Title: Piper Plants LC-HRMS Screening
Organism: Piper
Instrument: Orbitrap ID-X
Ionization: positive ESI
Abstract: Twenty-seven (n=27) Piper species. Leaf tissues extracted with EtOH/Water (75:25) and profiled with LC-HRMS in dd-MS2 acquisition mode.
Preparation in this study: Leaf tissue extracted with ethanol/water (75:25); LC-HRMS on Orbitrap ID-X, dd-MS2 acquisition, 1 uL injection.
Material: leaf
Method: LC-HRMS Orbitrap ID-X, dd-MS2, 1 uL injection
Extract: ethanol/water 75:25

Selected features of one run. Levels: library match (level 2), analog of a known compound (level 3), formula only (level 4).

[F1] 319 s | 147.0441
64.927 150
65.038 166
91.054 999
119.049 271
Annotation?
Ion formula C9H7O2+; adduct and structure open.
Peak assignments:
119.049: C8H7O+ loss of CO
91.054: C7H7+ loss of C2O2
65.038: C5H5+ loss of C4H2O2

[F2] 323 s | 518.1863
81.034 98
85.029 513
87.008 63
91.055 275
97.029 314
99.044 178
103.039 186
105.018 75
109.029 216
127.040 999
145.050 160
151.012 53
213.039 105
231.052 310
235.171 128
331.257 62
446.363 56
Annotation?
Ion formula C22H32NO13+; adduct and structure open.
Peak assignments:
231.052: C12H9NO4+•
213.039: C9H9O6+
127.040: C6H7O3+
109.029: C6H5O2+
105.018: C3H5O4+
103.039: C4H7O3+
99.044: C5H7O2+
97.029: C5H5O2+
91.055: C7H7+
87.008: C3H3O3+
85.029: C4H5O2+
81.034: C5H5O+

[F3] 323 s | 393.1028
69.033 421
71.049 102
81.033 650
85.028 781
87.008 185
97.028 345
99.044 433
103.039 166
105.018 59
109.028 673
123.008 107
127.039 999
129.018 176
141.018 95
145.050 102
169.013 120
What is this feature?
Ion formula C15H21O12+; adduct and structure open.
Peak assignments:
169.013: C7H5O5+
145.050: C6H9O4+
141.018: C6H5O4+
129.018: C5H5O4+
127.039: C6H7O3+
109.028: C6H5O2+
105.018: C3H5O4+
103.039: C4H7O3+
99.044: C5H7O2+
97.028: C5H5O2+
87.008: C3H3O3+
85.028: C4H5O2+
81.033: C5H5O+
71.049: C4H7O+
69.033: C4H5O+

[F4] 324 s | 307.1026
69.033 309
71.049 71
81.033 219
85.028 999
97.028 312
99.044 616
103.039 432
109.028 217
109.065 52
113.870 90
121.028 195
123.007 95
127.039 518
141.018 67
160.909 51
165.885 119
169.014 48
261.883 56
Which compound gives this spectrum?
Ion formula C12H19O9+; adduct and structure open.
Peak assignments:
141.018: C6H5O4+
127.039: C6H7O3+
121.028: C7H5O2+
109.065: C7H9O+
109.028: C6H5O2+
103.039: C4H7O3+
99.044: C5H7O2+
97.028: C5H5O2+
85.028: C4H5O2+
81.033: C5H5O+
71.049: C4H7O+
69.033: C4H5O+
Ranked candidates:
CC(O)(CC(=O)O)CC(=O)OCC1OC(O)C(O)C(O)C1O as [M+H-H2O]+, p=30%
OCC1=CC(O)C(O)C(OC2C(CO)OC(O)C(O)C2O)O1 as [M+H-H2O]+, p=4%
CC(=O)OCC1OC(OC2COC(=O)C2)C(O)C(O)C1O as [M+H]+ (in silico), p=4%
none of these, p=62%

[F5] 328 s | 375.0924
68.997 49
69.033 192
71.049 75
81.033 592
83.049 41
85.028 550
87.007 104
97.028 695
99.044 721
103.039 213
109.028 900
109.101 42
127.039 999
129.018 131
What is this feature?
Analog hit: Licoagroside B | Cc1occc(=O)c1OC1OC(COC(=O)CC(C)(O)CC(=O)O)C(O)C(O)C1O | [M+H]+ | delta -58.0419 | -C3H6O. So [M+H]+ of C15H18O11. Treat the relationship as a lead only.
Peak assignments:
129.018: C5H5O4+
127.039: C6H7O3+
109.028: C6H5O2+
103.039: C4H7O3+
99.044: C5H7O2+
97.028: C5H5O2+
87.007: C3H3O3+
85.028: C4H5O2+
81.033: C5H5O+
71.049: C4H7O+
69.033: C4H5O+
68.997: C3HO2+

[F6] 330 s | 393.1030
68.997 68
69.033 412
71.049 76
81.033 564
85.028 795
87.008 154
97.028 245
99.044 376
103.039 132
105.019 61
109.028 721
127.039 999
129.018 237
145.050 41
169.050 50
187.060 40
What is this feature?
Ion formula C15H21O12+; adduct and structure open.
Peak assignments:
187.060: C8H11O5+
169.050: C8H9O4+
145.050: C6H9O4+
129.018: C5H5O4+
127.039: C6H7O3+
109.028: C6H5O2+
105.019: C3H5O4+
103.039: C4H7O3+
99.044: C5H7O2+
97.028: C5H5O2+
87.008: C3H3O3+
85.028: C4H5O2+
81.033: C5H5O+
71.049: C4H7O+
69.033: C4H5O+
68.997: C3HO2+

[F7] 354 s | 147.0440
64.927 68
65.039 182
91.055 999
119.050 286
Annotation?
Ion formula C9H7O2+; adduct and structure open.
Peak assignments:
119.050: C8H7O+ loss of CO
91.055: C7H7+ loss of C2O2
65.039: C5H5+ loss of C4H2O2

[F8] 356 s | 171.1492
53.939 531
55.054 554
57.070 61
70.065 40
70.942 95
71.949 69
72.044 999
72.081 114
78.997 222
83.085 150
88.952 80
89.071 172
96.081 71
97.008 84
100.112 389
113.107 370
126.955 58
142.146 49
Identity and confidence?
Ion C9H19N2O+, likely [M+H]+ of C9H18N2O; structure open.
Peak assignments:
113.107: C6H13N2+ loss of C3H6O
100.112: C6H14N+ loss of C3H5NO
96.081: C6H10N+ loss of C3H9NO
89.071: C3H9N2O+ loss of C6H10
83.085: C6H11+ loss of C3H8N2O
72.081: C4H10N+ loss of C5H9NO
72.044: C3H6NO+ loss of C6H13N
70.065: C4H8N+
57.070: C4H9+
55.054: C4H7+
Ranked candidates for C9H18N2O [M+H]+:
3-Cyclohexyl-1,1-dimethylurea, CN(C)C(=O)NC1CCCCC1, p=22%
none of these, p=78%

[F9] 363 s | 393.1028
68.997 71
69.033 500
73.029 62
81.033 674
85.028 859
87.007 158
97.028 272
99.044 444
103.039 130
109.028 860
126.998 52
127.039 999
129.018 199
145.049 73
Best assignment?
Ion formula C15H21O12+; adduct and structure open.
Peak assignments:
145.049: C6H9O4+
129.018: C5H5O4+
127.039: C6H7O3+
109.028: C6H5O2+
103.039: C4H7O3+
99.044: C5H7O2+
97.028: C5H5O2+
87.007: C3H3O3+
85.028: C4H5O2+
81.033: C5H5O+
73.029: C3H5O2+
69.033: C4H5O+
68.997: C3HO2+

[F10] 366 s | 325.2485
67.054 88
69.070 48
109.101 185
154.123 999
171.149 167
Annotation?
Ion C18H33N2O3+, likely [M+H]+ of C18H32N2O3; structure open.
Peak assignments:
171.149: C9H19N2O+
154.123: C9H16NO+
109.101: C8H13+
69.070: C5H9+
67.054: C5H7+

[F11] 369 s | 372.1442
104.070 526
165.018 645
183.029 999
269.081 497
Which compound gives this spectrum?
Ion C20H22NO6+, likely [M+H]+ of C20H21NO6; structure open. Class: Flavonoids.
Peak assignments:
269.081: C16H13O4+
183.029: C8H7O5+
165.018: C8H5O4+
104.070: C4H10NO2+

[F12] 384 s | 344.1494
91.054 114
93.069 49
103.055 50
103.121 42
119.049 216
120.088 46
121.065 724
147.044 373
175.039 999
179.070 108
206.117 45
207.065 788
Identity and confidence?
[M+H]+ of N-trans-Sinapoyltyramine (C19H21NO5); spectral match. COc1cc(C=CC(=O)NCCc2ccc(O)cc2)cc(OC)c1O. Class: Cinnamic acids and derivatives.
Peak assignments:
207.065: C11H11O4+ (piece *C(=O)C=Cc1cc(OC)c(O)c(OC)c1)
179.070: C10H11O3+ (piece *C=Cc1cc(OC)c(O)c(OC)c1)
175.039: C10H7O3+
147.044: C9H7O2+ coumaroyl acylium
121.065: C8H9O+ (piece *CCc1ccc(O)cc1)
119.049: C8H7O+
103.055: C8H7+
93.069: C7H9+
91.054: C7H7+ benzyl/tropylium

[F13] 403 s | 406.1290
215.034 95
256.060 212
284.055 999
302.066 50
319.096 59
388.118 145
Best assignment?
Ion formula probably C23H20NO6+.
Peak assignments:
388.118: C23H18NO5+ loss of H2O
319.096: C20H15O4+ loss of C3H5NO2
302.066: C15H12NO6+
284.055: C15H10NO5+
256.060: C14H10NO4+
215.034: C12H7O4+

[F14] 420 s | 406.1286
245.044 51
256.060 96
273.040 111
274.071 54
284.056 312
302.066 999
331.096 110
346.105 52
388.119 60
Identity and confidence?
Ion formula C23H20NO6+; adduct and structure open.
Peak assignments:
388.119: C23H18NO5+ loss of H2O
331.096: C21H15O4+ loss of C2H5NO2
302.066: C15H12NO6+
284.056: C15H10NO5+
274.071: C14H12NO5+
273.040: C14H9O6+
256.060: C14H10NO4+
245.044: C13H9O5+

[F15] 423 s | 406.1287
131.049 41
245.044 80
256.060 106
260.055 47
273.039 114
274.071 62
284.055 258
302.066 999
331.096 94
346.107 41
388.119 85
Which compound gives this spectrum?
Ion formula C23H20NO6+; adduct and structure open.
Peak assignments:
388.119: C23H18NO5+ loss of H2O
346.107: C21H16NO4+ loss of C2H4O2
331.096: C21H15O4+ loss of C2H5NO2
302.066: C15H12NO6+
284.055: C15H10NO5+
274.071: C14H12NO5+
273.039: C14H9O6+
260.055: C13H10NO5+
256.060: C14H10NO4+
245.044: C13H9O5+
131.049: C9H7O+

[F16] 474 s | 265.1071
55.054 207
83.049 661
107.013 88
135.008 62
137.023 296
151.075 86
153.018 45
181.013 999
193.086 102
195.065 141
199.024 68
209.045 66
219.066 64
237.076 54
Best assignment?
Ion C14H17O5+, likely [M+H]+ of C14H16O5; structure open.
Peak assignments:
237.076: C12H13O5+ loss of C2H4
219.066: C12H11O4+ loss of C2H6O
209.045: C10H9O5+ loss of C4H8
195.065: C10H11O4+ loss of C4H6O
193.086: C11H13O3+ loss of C3H4O2
181.013: C8H5O5+ loss of C6H12
153.018: C7H5O4+
151.075: C9H11O2+
137.023: C7H5O3+
83.049: C5H7O+
55.054: C4H7+
Ranked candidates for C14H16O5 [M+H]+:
CCOC(=O)c1cc(O)c2c(c1)C(=O)CC(C)(C)O2 (in silico), p=11%
none of these, p=89%

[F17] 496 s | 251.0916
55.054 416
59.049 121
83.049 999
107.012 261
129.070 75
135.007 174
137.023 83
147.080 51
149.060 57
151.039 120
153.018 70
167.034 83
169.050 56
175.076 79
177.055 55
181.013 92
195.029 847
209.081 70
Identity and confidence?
Ion C13H15O5+, likely [M+H]+ of C13H14O5; structure open.
Peak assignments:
209.081: C11H13O4+ loss of C2H2O
195.029: C9H7O5+ loss of C4H8
181.013: C8H5O5+ loss of C5H10
177.055: C10H9O3+ loss of C3H6O2
175.076: C11H11O2+ loss of C2H4O3
169.050: C8H9O4+ loss of C5H6O
167.034: C8H7O4+ loss of C5H8O
153.018: C7H5O4+ loss of C6H10O
151.039: C8H7O3+
149.060: C9H9O2+
147.080: C10H11O+
137.023: C7H5O3+
129.070: C10H9+
83.049: C5H7O+
59.049: C3H7O+
55.054: C4H7+
Ranked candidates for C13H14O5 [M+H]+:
Cyclolanceaefolic acid methyl ester, COC(=O)c1cc(O)c2c(c1)C(=O)CC(C)(C)O2, p=14%
lanceaefolic acid methyl ester, COC(=O)c1cc(O)c(O)c(C(=O)C=C(C)C)c1, p=9%
COC(=O)c1cc(O)cc2c1C(=O)CC(C)(C)O2, p=8%
none of these, p=69%

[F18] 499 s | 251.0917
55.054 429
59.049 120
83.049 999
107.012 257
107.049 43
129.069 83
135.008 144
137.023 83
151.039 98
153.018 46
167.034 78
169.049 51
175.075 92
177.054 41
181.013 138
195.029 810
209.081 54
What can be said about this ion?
Ion C13H15O5+, likely [M+H]+ of C13H14O5; structure open.
Peak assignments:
209.081: C11H13O4+ loss of C2H2O
195.029: C9H7O5+ loss of C4H8
181.013: C8H5O5+ loss of C5H10
177.054: C10H9O3+ loss of C3H6O2
175.075: C11H11O2+ loss of C2H4O3
169.049: C8H9O4+ loss of C5H6O
167.034: C8H7O4+ loss of C5H8O
153.018: C7H5O4+ loss of C6H10O
151.039: C8H7O3+
137.023: C7H5O3+
129.069: C10H9+
107.049: C7H7O+
83.049: C5H7O+
59.049: C3H7O+
55.054: C4H7+
Ranked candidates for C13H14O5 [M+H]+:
Cyclolanceaefolic acid methyl ester, COC(=O)c1cc(O)c2c(c1)C(=O)CC(C)(C)O2, p=14%
lanceaefolic acid methyl ester, COC(=O)c1cc(O)c(O)c(C(=O)C=C(C)C)c1, p=9%
COC(=O)c1cc(O)cc2c1C(=O)CC(C)(C)O2, p=8%
none of these, p=69%

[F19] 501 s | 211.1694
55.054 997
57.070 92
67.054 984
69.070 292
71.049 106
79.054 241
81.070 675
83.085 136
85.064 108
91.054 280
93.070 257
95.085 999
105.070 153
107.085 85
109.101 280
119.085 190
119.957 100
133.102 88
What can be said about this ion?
Ion formula C13H23O2+; adduct and structure open.
Peak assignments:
133.102: C10H13+ loss of C3H10O2
109.101: C8H13+
107.085: C8H11+
105.070: C8H9+
95.085: C7H11+
93.070: C7H9+
91.054: C7H7+
85.064: C5H9O+
83.085: C6H11+
81.070: C6H9+
79.054: C6H7+
71.049: C4H7O+
69.070: C5H9+
67.054: C5H7+
57.070: C4H9+
55.054: C4H7+

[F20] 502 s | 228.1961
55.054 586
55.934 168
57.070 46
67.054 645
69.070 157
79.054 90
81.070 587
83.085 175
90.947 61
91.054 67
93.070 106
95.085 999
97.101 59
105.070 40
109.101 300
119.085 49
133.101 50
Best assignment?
Ion formula C13H26NO2+; adduct and structure open.
Peak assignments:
133.101: C10H13+ loss of C3H13NO2
119.085: C9H11+
109.101: C8H13+
105.070: C8H9+
97.101: C7H13+
95.085: C7H11+
93.070: C7H9+
91.054: C7H7+
83.085: C6H11+
81.070: C6H9+
79.054: C6H7+
69.070: C5H9+
67.054: C5H7+
57.070: C4H9+
55.054: C4H7+

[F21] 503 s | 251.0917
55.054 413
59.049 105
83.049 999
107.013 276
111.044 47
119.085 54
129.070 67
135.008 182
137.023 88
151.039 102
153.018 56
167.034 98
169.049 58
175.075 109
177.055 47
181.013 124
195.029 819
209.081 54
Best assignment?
Ion C13H15O5+, likely [M+H]+ of C13H14O5; structure open.
Peak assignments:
209.081: C11H13O4+ loss of C2H2O
195.029: C9H7O5+ loss of C4H8
181.013: C8H5O5+ loss of C5H10
177.055: C10H9O3+ loss of C3H6O2
175.075: C11H11O2+ loss of C2H4O3
169.049: C8H9O4+ loss of C5H6O
167.034: C8H7O4+ loss of C5H8O
153.018: C7H5O4+ loss of C6H10O
151.039: C8H7O3+
137.023: C7H5O3+
129.070: C10H9+
119.085: C9H11+
111.044: C6H7O2+
83.049: C5H7O+
59.049: C3H7O+
55.054: C4H7+
Ranked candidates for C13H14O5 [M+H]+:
Cyclolanceaefolic acid methyl ester, COC(=O)c1cc(O)c2c(c1)C(=O)CC(C)(C)O2, p=14%
lanceaefolic acid methyl ester, COC(=O)c1cc(O)c(O)c(C(=O)C=C(C)C)c1, p=9%
COC(=O)c1cc(O)cc2c1C(=O)CC(C)(C)O2, p=8%
none of these, p=69%

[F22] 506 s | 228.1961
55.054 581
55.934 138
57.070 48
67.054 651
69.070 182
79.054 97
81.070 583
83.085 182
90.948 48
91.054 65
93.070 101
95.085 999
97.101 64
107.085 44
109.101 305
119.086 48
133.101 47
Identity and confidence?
Ion formula C13H26NO2+; adduct and structure open.
Peak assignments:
133.101: C10H13+ loss of C3H13NO2
119.086: C9H11+
109.101: C8H13+
107.085: C8H11+
97.101: C7H13+
95.085: C7H11+
93.070: C7H9+
91.054: C7H7+
83.085: C6H11+
81.070: C6H9+
79.054: C6H7+
69.070: C5H9+
67.054: C5H7+
57.070: C4H9+
55.054: C4H7+

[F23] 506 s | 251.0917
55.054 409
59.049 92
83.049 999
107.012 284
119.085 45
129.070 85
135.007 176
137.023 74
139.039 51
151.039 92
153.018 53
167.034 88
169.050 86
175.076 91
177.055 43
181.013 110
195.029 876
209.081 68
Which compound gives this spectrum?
Ion C13H15O5+, likely [M+H]+ of C13H14O5; structure open.
Peak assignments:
209.081: C11H13O4+ loss of C2H2O
195.029: C9H7O5+ loss of C4H8
181.013: C8H5O5+ loss of C5H10
177.055: C10H9O3+ loss of C3H6O2
175.076: C11H11O2+ loss of C2H4O3
169.050: C8H9O4+ loss of C5H6O
167.034: C8H7O4+ loss of C5H8O
153.018: C7H5O4+ loss of C6H10O
151.039: C8H7O3+
139.039: C7H7O3+
137.023: C7H5O3+
129.070: C10H9+
119.085: C9H11+
83.049: C5H7O+
59.049: C3H7O+
55.054: C4H7+
Ranked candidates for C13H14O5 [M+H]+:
Cyclolanceaefolic acid methyl ester, COC(=O)c1cc(O)c2c(c1)C(=O)CC(C)(C)O2, p=14%
lanceaefolic acid methyl ester, COC(=O)c1cc(O)c(O)c(C(=O)C=C(C)C)c1, p=9%
COC(=O)c1cc(O)cc2c1C(=O)CC(C)(C)O2, p=8%
none of these, p=69%

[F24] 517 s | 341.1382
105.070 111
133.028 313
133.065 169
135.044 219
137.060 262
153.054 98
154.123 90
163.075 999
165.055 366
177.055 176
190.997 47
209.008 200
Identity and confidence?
Ion formula C20H21O5+; adduct and structure open.
Peak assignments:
177.055: C10H9O3+
165.055: C9H9O3+
163.075: C10H11O2+
153.054: C8H9O3+
137.060: C8H9O2+
135.044: C8H7O2+
133.065: C9H9O+
133.028: C8H5O2+
105.070: C8H9+
Ranked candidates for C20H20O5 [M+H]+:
Futoenone, COC1=CC23CC(CC(c4ccc5c(c4)OCO5)C2C)OC3=CC1=O, p=6%
Burchellin, C=CCC12C=C(OC)C(=O)C=C1OC(c1ccc3c(c1)OCO3)C2C, p=4%
C=CCC12C(=O)C=C(OC)C(=O)C1C(c1ccc3c(c1)OCO3)C2C, p=3%
none of these, p=87%

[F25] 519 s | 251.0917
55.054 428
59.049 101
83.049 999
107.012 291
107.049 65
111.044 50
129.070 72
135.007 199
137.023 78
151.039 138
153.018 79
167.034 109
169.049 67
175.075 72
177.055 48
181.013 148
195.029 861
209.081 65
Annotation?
Ion formula C13H15O5+; adduct and structure open.
Peak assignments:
209.081: C11H13O4+ loss of C2H2O
195.029: C9H7O5+ loss of C4H8
181.013: C8H5O5+ loss of C5H10
177.055: C10H9O3+ loss of C3H6O2
175.075: C11H11O2+ loss of C2H4O3
169.049: C8H9O4+ loss of C5H6O
167.034: C8H7O4+ loss of C5H8O
153.018: C7H5O4+ loss of C6H10O
151.039: C8H7O3+
137.023: C7H5O3+
129.070: C10H9+
111.044: C6H7O2+
107.049: C7H7O+
83.049: C5H7O+
59.049: C3H7O+
55.054: C4H7+

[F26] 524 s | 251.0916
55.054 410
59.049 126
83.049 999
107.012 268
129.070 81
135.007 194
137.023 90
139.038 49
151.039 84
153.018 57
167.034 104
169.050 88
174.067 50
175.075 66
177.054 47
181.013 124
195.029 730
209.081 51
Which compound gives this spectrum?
Ion C13H15O5+, likely [M+H]+ of C13H14O5; structure open.
Peak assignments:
209.081: C11H13O4+ loss of C2H2O
195.029: C9H7O5+ loss of C4H8
181.013: C8H5O5+ loss of C5H10
177.054: C10H9O3+ loss of C3H6O2
175.075: C11H11O2+ loss of C2H4O3
169.050: C8H9O4+ loss of C5H6O
167.034: C8H7O4+ loss of C5H8O
153.018: C7H5O4+ loss of C6H10O
151.039: C8H7O3+
139.038: C7H7O3+
137.023: C7H5O3+
129.070: C10H9+
83.049: C5H7O+
59.049: C3H7O+
55.054: C4H7+
Ranked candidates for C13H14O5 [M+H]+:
Cyclolanceaefolic acid methyl ester, COC(=O)c1cc(O)c2c(c1)C(=O)CC(C)(C)O2, p=14%
lanceaefolic acid methyl ester, COC(=O)c1cc(O)c(O)c(C(=O)C=C(C)C)c1, p=9%
COC(=O)c1cc(O)cc2c1C(=O)CC(C)(C)O2, p=8%
none of these, p=69%

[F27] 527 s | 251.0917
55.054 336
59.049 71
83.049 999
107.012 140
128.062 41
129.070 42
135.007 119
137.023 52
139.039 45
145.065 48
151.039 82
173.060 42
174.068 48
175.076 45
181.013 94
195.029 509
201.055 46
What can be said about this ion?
Ion C13H15O5+, likely [M+H]+ of C13H14O5; structure open.
Peak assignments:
201.055: C12H9O3+ loss of CH6O2
195.029: C9H7O5+ loss of C4H8
181.013: C8H5O5+ loss of C5H10
175.076: C11H11O2+ loss of C2H4O3
173.060: C11H9O2+ loss of C2H6O3
151.039: C8H7O3+
145.065: C10H9O+
139.039: C7H7O3+
137.023: C7H5O3+
129.070: C10H9+
83.049: C5H7O+
59.049: C3H7O+
55.054: C4H7+
Ranked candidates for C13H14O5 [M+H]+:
Cyclolanceaefolic acid methyl ester, COC(=O)c1cc(O)c2c(c1)C(=O)CC(C)(C)O2, p=14%
lanceaefolic acid methyl ester, COC(=O)c1cc(O)c(O)c(C(=O)C=C(C)C)c1, p=9%
COC(=O)c1cc(O)cc2c1C(=O)CC(C)(C)O2, p=8%
none of these, p=69%

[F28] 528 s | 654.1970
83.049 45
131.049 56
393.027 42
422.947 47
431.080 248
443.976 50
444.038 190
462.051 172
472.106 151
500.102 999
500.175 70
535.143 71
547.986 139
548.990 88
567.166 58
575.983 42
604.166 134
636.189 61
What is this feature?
Not annotated.

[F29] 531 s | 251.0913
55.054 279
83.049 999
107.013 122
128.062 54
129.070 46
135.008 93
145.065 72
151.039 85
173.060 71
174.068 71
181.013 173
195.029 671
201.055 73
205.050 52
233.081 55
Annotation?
Ion C13H15O5+, likely [M+H]+ of C13H14O5; structure open.
Peak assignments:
233.081: C13H13O4+ loss of H2O
205.050: C11H9O4+ loss of C2H6O
201.055: C12H9O3+ loss of CH6O2
195.029: C9H7O5+ loss of C4H8
181.013: C8H5O5+ loss of C5H10
173.060: C11H9O2+ loss of C2H6O3
151.039: C8H7O3+
145.065: C10H9O+
129.070: C10H9+
83.049: C5H7O+
55.054: C4H7+
Ranked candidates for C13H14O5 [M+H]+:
Cyclolanceaefolic acid methyl ester, COC(=O)c1cc(O)c2c(c1)C(=O)CC(C)(C)O2, p=14%
lanceaefolic acid methyl ester, COC(=O)c1cc(O)c(O)c(C(=O)C=C(C)C)c1, p=9%
COC(=O)c1cc(O)cc2c1C(=O)CC(C)(C)O2, p=8%
none of these, p=69%
